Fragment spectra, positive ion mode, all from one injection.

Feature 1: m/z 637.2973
(186.079) 30;
(201.128) 24;
(258.187) 1000 (C17H24NO+);
(259.191) 200;
(326.113) 22;
(434.218) 175 (C23H32NO7+);
(435.222) 40;
(637.296) 951 (C31H45N2O12+ precursor)
Annotation?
C31H45N2O12+; most likely C31H44N2O12 as [M+H]+. No structure assigned. Likely class: Morphinans. Retention time: 145 s.

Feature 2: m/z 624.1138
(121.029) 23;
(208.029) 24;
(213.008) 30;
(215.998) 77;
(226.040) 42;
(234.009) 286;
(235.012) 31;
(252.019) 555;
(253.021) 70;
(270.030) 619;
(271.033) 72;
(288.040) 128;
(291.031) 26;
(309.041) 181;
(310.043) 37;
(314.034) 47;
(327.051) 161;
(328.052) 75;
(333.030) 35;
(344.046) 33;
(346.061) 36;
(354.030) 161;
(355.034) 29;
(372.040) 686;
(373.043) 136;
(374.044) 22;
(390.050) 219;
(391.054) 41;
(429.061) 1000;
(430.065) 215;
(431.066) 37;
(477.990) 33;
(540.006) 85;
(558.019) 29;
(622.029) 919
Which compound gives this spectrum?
No confident match or formula. Retention time: 151 s.

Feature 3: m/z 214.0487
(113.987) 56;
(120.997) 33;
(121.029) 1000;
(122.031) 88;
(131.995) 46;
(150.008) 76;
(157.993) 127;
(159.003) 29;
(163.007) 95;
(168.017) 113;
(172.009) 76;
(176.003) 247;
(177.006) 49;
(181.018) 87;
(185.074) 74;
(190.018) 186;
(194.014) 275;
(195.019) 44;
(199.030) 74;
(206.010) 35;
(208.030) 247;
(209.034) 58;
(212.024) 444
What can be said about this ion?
Unknown. Retention time: 157 s.

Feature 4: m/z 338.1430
(85.029) 23;
(133.065) 62 (C9H9O+);
(145.066) 24;
(157.066) 24;
(199.113) 119 (C14H15O+ loss of C3H9NO3S);
(200.116) 21;
(201.128) 125 (C14H17O+ loss of C3H7NO3S);
(202.132) 21;
(258.186) 1000 (C17H24NO+ loss of SO3);
(259.189) 147;
(338.143) 244 (C17H24NO4S+ precursor)
Annotation?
C17H24NO4S+; most likely C17H23NO4S as [M+H]+. No structure assigned. Likely class: Morphinans. Retention time: 169 s.
Ranked candidates for C17H23NO4S [M+H]+: CN1CCC23CCCCC2C1Cc1ccc(OS(=O)(=O)O)cc13 (in silico) (0.15) | not listed (0.85)

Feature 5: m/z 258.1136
(167.074) 1000 (C12H9N+•);
(168.077) 117;
(182.097) 691 (C13H12N+ loss of C2H4O3);
(183.101) 75
Which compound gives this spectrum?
C15H16NO3+; most likely C15H15NO3 as [M+H]+. No structure assigned. Retention time: 169 s.
Ranked candidates for C15H15NO3 [M+H]+: 2-(1-phenyl-1-pyridin-2-ylethoxy)acetic acid, CC(OCC(=O)O)(c1ccccc1)c1ccccn1 (0.16) | not listed (0.84)

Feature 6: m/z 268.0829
(84.044) 70 (C4H6NO+ loss of C8H8O5);
(95.086) 38;
(102.053) 49;
(103.055) 54 (C8H7+ loss of C4H7NO6);
(117.057) 50;
(120.081) 239 (C8H10N+ loss of C4H4O6);
(121.029) 1000 (C7H5O2+ loss of C5H9NO4);
(121.082) 28;
(122.032) 70;
(130.050) 128 (C5H8NO3+ loss of C7H6O3);
(131.048) 27;
(143.073) 33;
(147.078) 25;
(148.062) 80;
(166.090) 26;
(167.075) 428;
(182.097) 432;
(202.086) 26;
(225.971) 23
What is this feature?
C12H14NO6+; most likely C12H13NO6 as [M+H]+. No structure assigned. Likely class: Carboxylic acids and derivatives. Retention time: 178 s.
Ranked candidates for C12H13NO6 [M+H]+: 2-[(2-hydroxybenzoyl)amino]pentanedioic acid, O=C(O)CCC(NC(=O)c1ccccc1O)C(=O)O (0.26) | 2-[(4-hydroxybenzoyl)amino]pentanedioic acid, O=C(O)CCC(NC(=O)c1ccc(O)cc1)C(=O)O (0.12) | not listed (0.62)

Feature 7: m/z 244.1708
(107.050) 36 (C7H7O+ hydroxybenzyl);
(131.050) 22 (C9H7O+ loss of C7H15N);
(133.065) 371 (C9H9O+ loss of C7H13N);
(134.068) 29;
(145.066) 209 (C10H9O+ loss of C6H13N);
(147.082) 29 (C10H11O+ loss of C6H11N);
(157.066) 622 (C11H9O+ loss of C5H13N);
(158.069) 64;
(159.082) 152 (C11H11O+ loss of C5H11N);
(171.082) 21 (C12H11O+ loss of C4H11N);
(171.118) 31 (C13H15+ loss of C3H7NO);
(185.098) 49 (C13H13O+ loss of C3H9N);
(199.113) 1000 (C14H15O+ loss of C2H7N);
(200.117) 114;
(201.128) 554 (C14H17O+ loss of C2H5N);
(202.131) 65;
(215.144) 43 (C15H19O+ loss of CH3N);
(227.145) 47 (C16H19O+ loss of NH3);
(244.171) 993 (C16H22NO+ precursor)
What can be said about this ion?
C16H21NO, seen as [M+H]+. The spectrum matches Norlevorphanol, Oc1ccc2c(c1)C13CCCCC1C(C2)NCC3 (MSI level 2). Retention time: 180 s.

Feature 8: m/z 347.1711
(81.069) 165 (C6H9+);
(85.028) 265 (C4H5O2+);
(93.069) 347;
(95.085) 240 (C7H11+);
(105.070) 628 (C8H9+);
(107.086) 418 (C8H11+);
(109.101) 335 (C8H13+);
(119.086) 346 (C9H11+);
(121.066) 185 (C8H9O+);
(121.102) 173 (C9H13+);
(123.117) 162 (C9H15+);
(131.086) 285 (C10H11+);
(133.102) 1000 (C10H13+);
(135.118) 397 (C10H15+);
(141.019) 516 (C6H5O4+);
(143.087) 195 (C11H11+);
(145.102) 503 (C11H13+);
(147.118) 677 (C11H15+);
(149.133) 419 (C11H17+ loss of C5H10O8);
(151.113) 190 (C10H15O+ loss of C6H12O7);
(153.128) 214 (C10H17O+ loss of C6H10O7);
(157.102) 210 (C12H13+ loss of C4H14O8);
(159.082) 243 (C11H11O+ loss of C5H16O7);
(159.118) 887 (C12H15+ loss of C4H12O8);
(163.113) 266 (C11H15O+ loss of C5H12O7);
(175.112) 307 (C12H15O+ loss of C4H12O7);
(177.128) 309 (C12H17O+ loss of C4H10O7);
(183.118) 201 (C14H15+ loss of C2H12O8);
(187.112) 210 (C13H15O+ loss of C3H12O7);
(199.113) 160 (C14H15O+ loss of C2H12O7);
(201.128) 314 (C14H17O+ loss of C2H10O7);
(219.139) 173 (C14H19O2+ loss of C2H8O6);
(231.140) 167 (C15H19O2+ loss of CH8O6);
(247.133) 201 (C15H19O3+ loss of CH8O5);
(275.128) 209 (C16H19O4+ loss of H8O4);
(293.141) 261 (C16H21O5+ loss of 3 H2O)
What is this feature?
The ion is C16H27O8+. Retention time: 197 s.

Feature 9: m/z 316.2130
(67.055) 29;
(85.029) 55 (C4H5O2+);
(93.070) 34;
(95.086) 1000 (C7H11+);
(96.088) 52;
(105.035) 82 (C7H5O+);
(105.070) 31;
(113.097) 475 (C7H13O+);
(115.055) 105 (C9H7+);
(116.985) 49;
(128.986) 31;
(130.068) 45;
(133.102) 34;
(137.093) 29;
(142.064) 48;
(144.103) 143 (C7H14NO2+ loss of C9H16O3);
(145.052) 52;
(149.059) 212 (C9H9O2+ loss of C7H21NO3);
(150.064) 37;
(150.091) 42;
(162.991) 67;
(170.061) 575;
(171.064) 53;
(181.095) 31;
(207.052) 40;
(214.072) 53;
(229.115) 32;
(239.130) 44 (C13H19O4+ loss of C3H11NO);
(241.100) 34;
(242.091) 62;
(245.084) 52;
(257.141) 87 (C13H21O5+ loss of C3H9N);
(268.045) 47;
(297.104) 31;
(314.195) 31;
(316.214) 447 (C16H30NO5+ precursor)
Best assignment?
The ion is C16H30NO5+. Retention time: 203 s.

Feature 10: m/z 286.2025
(79.053) 46;
(85.029) 1000 (C4H5O2+);
(91.054) 58 (C7H7+ loss of C8H21NO4);
(97.103) 97;
(98.977) 70;
(105.068) 65;
(107.086) 50 (C8H11+ loss of C7H17NO4);
(117.068) 42;
(119.086) 79 (C9H11+ loss of C6H17NO4);
(125.096) 87;
(133.101) 43 (C10H13+ loss of C5H15NO4);
(143.077) 44;
(143.108) 44 (C8H15O2+ loss of C7H13NO2);
(144.103) 174 (C7H14NO2+ loss of C8H14O2);
(145.103) 57;
(146.999) 48;
(151.041) 53 (C8H7O3+ loss of C7H21NO);
(151.076) 44 (C9H11O2+ loss of C6H17NO2);
(162.991) 42;
(165.058) 51;
(167.074) 73;
(182.059) 43;
(182.096) 72;
(189.046) 43;
(193.122) 49;
(197.085) 102;
(207.057) 88;
(209.051) 47;
(227.131) 277;
(228.134) 44;
(233.121) 53;
(243.094) 59;
(245.072) 132;
(263.082) 48;
(272.164) 100;
(286.204) 325 (C15H28NO4+ precursor)
What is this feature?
CAR 8:1, C15H27NO4, [M+H]+; acylcarnitine by its class-specific fragments. Retention time: 213 s.

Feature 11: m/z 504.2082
(141.019) 41 (C6H5O4+);
(153.056) 76 (C8H9O3+);
(154.063) 23;
(182.060) 21;
(185.082) 37;
(197.082) 1000 (C10H13O4+);
(198.086) 97;
(243.126) 21;
(261.109) 23;
(261.140) 20;
(269.108) 52;
(272.166) 148 (C17H22NO2+);
(287.118) 155;
(288.124) 23;
(293.139) 128 (C16H21O5+);
(294.140) 26;
(305.131) 85;
(333.133) 39;
(405.145) 23;
(445.141) 44;
(448.198) 67;
(463.148) 26
Which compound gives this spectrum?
C22H34NO12+; most likely C22H30O12 as [M+NH4]+. No structure assigned. Retention time: 217 s.

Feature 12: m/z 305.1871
(95.085) 97 (C7H11+);
(108.081) 119 (C7H10N+ loss of C10H15NO3);
(120.081) 77 (C8H10N+ loss of C9H15NO3);
(121.089) 72;
(122.095) 28;
(124.076) 160 (C7H10NO+ loss of C10H15NO2);
(138.092) 191 (C8H12NO+ loss of C9H13NO2);
(139.096) 25;
(162.093) 68 (C10H12NO+ loss of C7H13NO2);
(166.087) 127 (C9H12NO2+ loss of C8H13NO);
(167.095) 37;
(168.101) 23;
(180.103) 1000 (C10H14NO2+ loss of C7H11NO);
(181.107) 80;
(245.166) 133 (C15H21N2O+ loss of C2H4O2)
Annotation?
The ion is C17H25N2O3+. Retention time: 218 s.

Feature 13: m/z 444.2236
(85.029) 22;
(137.060) 27;
(151.076) 1000 (C9H11O2+);
(152.079) 111;
(175.076) 22;
(247.135) 179 (C15H19O3+ loss of C6H15NO6);
(248.135) 30;
(265.144) 53 (C15H21O4+ loss of C6H13NO5);
(441.276) 26
What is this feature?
C21H34NO9+; most likely C21H30O9 as [M+NH4]+. No structure assigned. Retention time: 221 s.
Ranked candidates for C21H30O9 [M+NH4]+: gamma-CEHC Glc, Cc1c(OC2OC(CO)C(O)C(O)C2O)cc2c(c1C)OC(C)(CCC(=O)O)CC2 (0.37) | not listed (0.63)

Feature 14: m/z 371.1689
(81.071) 145 (C6H9+);
(85.029) 114 (C4H5O2+);
(91.054) 32;
(93.069) 67;
(95.085) 117 (C7H11+);
(97.064) 38;
(105.070) 32;
(107.086) 66 (C8H11+);
(109.103) 52;
(123.116) 61;
(127.113) 101 (C8H15O+);
(133.101) 59;
(135.117) 203 (C10H15+);
(137.134) 112 (C10H17+);
(144.103) 113;
(147.118) 91 (C11H15+);
(149.096) 33;
(149.134) 55 (C11H17+);
(153.129) 107;
(157.010) 45;
(163.000) 59;
(165.128) 98 (C11H17O+);
(171.140) 77 (C10H19O2+);
(175.114) 40;
(181.010) 27;
(193.124) 79 (C12H17O2+ loss of C4H11NaO6);
(195.137) 1000 (C10H20NaO2+ loss of C6H8O6);
(196.140) 86;
(199.023) 250 (C6H8NaO6+ loss of C10H20O2);
(217.033) 817 (C6H10NaO7+ loss of C10H18O);
(218.038) 49;
(237.148) 28;
(297.171) 66 (C16H25O5+ loss of H3NaO3);
(311.115) 31;
(353.159) 43 (C16H26NaO7+ loss of H2O);
(371.170) 719 (C16H28NaO8+ precursor)
What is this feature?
C16H28NaO8+; most likely C16H28O8 as [M+Na]+. No structure assigned. Retention time: 226 s.

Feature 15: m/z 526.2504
(85.029) 50 (C4H5O2+);
(95.012) 22;
(103.041) 35;
(113.023) 43;
(131.035) 53 (C5H7O4+);
(141.019) 1000 (C6H5O4+);
(142.023) 73;
(159.030) 353 (C6H7O5+);
(160.035) 25;
(176.057) 27;
(177.040) 102 (C6H9O6+);
(199.022) 47;
(203.071) 38;
(269.189) 32;
(271.208) 33;
(283.207) 23;
(288.162) 143 (C17H22NO3+);
(289.165) 38;
(299.202) 24;
(311.202) 32;
(313.216) 32;
(329.212) 70 (C21H29O3+ loss of CH11NO10);
(331.225) 37;
(347.220) 53;
(348.223) 31;
(349.199) 29;
(349.237) 89 (C21H33O4+ loss of CH7NO9);
(350.238) 26;
(353.228) 21;
(375.055) 29
Annotation?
C22H40NO13+; most likely C22H36O13 as [M+NH4]+. No structure assigned. Retention time: 238 s.

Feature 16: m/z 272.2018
(91.054) 15;
(93.070) 16;
(98.975) 25;
(105.069) 21;
(107.084) 18;
(117.072) 11;
(119.085) 26 (C9H11+ loss of C9H15NO);
(121.065) 56 (C8H9O+ loss of C10H17N);
(128.065) 13;
(130.050) 20;
(131.087) 21 (C10H11+ loss of C8H15NO);
(133.103) 15;
(135.081) 28 (C9H11O+ loss of C9H15N);
(143.085) 11;
(145.064) 12;
(147.082) 275 (C10H11O+ loss of C8H15N);
(148.084) 32;
(149.094) 16;
(159.082) 91 (C11H11O+ loss of C7H15N);
(161.096) 17;
(167.075) 42;
(171.080) 129 (C12H11O+ loss of C6H15N);
(172.083) 37;
(173.097) 86 (C12H13O+ loss of C6H13N);
(175.113) 16;
(182.099) 54;
(183.101) 15;
(185.094) 13;
(198.106) 44 (C14H14O+•);
(199.110) 26;
(213.128) 422 (C15H17O+ loss of C3H9N);
(214.131) 44;
(215.144) 417 (C15H19O+ loss of C3H7N);
(216.148) 50;
(241.161) 18 (C17H21O+ loss of CH5N);
(272.202) 1000 (C18H26NO+ precursor)
Which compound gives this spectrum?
The ion is C18H26NO+. Likely class: Morphinans. Retention time: 238 s.

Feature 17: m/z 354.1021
(84.081) 28;
(85.028) 40 (C4H5O2+);
(86.097) 21;
(91.055) 34;
(93.071) 31;
(105.071) 38;
(107.087) 33;
(112.076) 50 (C6H10NO+);
(115.054) 35;
(123.045) 99 (C7H7O2+);
(133.065) 65 (C9H9O+);
(133.102) 92 (C10H13+);
(135.117) 23;
(137.084) 36;
(143.049) 65 (C10H7O+);
(144.101) 25;
(147.045) 100 (C9H7O2+);
(151.101) 80;
(152.108) 95 (C9H14NO+);
(161.060) 173 (C10H9O2+ loss of C6H11NO4S);
(162.066) 31;
(165.097) 20;
(171.045) 69 (C11H7O2+ loss of C5H13NO4S);
(188.047) 22;
(189.056) 1000 (C11H9O3+ loss of C5H11NO3S);
(190.060) 134;
(269.016) 25;
(272.125) 20;
(273.131) 20;
(274.145) 702 (C16H20NO3+ loss of SO3);
(275.150) 109;
(276.149) 22;
(289.093) 23;
(301.100) 21;
(354.100) 76 (C16H20NO6S+ precursor)
What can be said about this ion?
C16H20NO6S+; most likely C16H19NO6S as [M+H]+. No structure assigned. Retention time: 243 s.
Ranked candidates for C16H19NO6S [M+H]+: O=C(C=CC=Cc1ccc(O)c(OS(=O)(=O)O)c1)N1CCCCC1 (in silico) (0.08) | O=C(C=CC=Cc1ccc(OS(=O)(=O)O)c(O)c1)N1CCCCC1 (in silico) (0.07) | not listed (0.85)

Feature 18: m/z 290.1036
(85.028) 48 (C4H5O2+);
(115.054) 277 (C9H7+ loss of C6H9NO5);
(116.058) 27;
(135.045) 24;
(143.050) 312 (C10H7O+ loss of C5H9NO4);
(144.052) 34;
(159.045) 68 (C10H7O2+ loss of C5H9NO3);
(171.045) 276 (C11H7O2+ loss of C4H9NO3);
(172.050) 25;
(173.061) 92 (C11H9O2+ loss of C4H7NO3);
(201.056) 1000 (C12H9O3+ loss of C3H7NO2);
(202.059) 102;
(213.129) 34;
(215.143) 24;
(288.197) 42
Annotation?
The ion is C15H16NO5+. Retention time: 249 s.

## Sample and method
Source: Homo sapiens
MS platform: impact
Material: Urine
Clinical group: type 1 diabetes
Method: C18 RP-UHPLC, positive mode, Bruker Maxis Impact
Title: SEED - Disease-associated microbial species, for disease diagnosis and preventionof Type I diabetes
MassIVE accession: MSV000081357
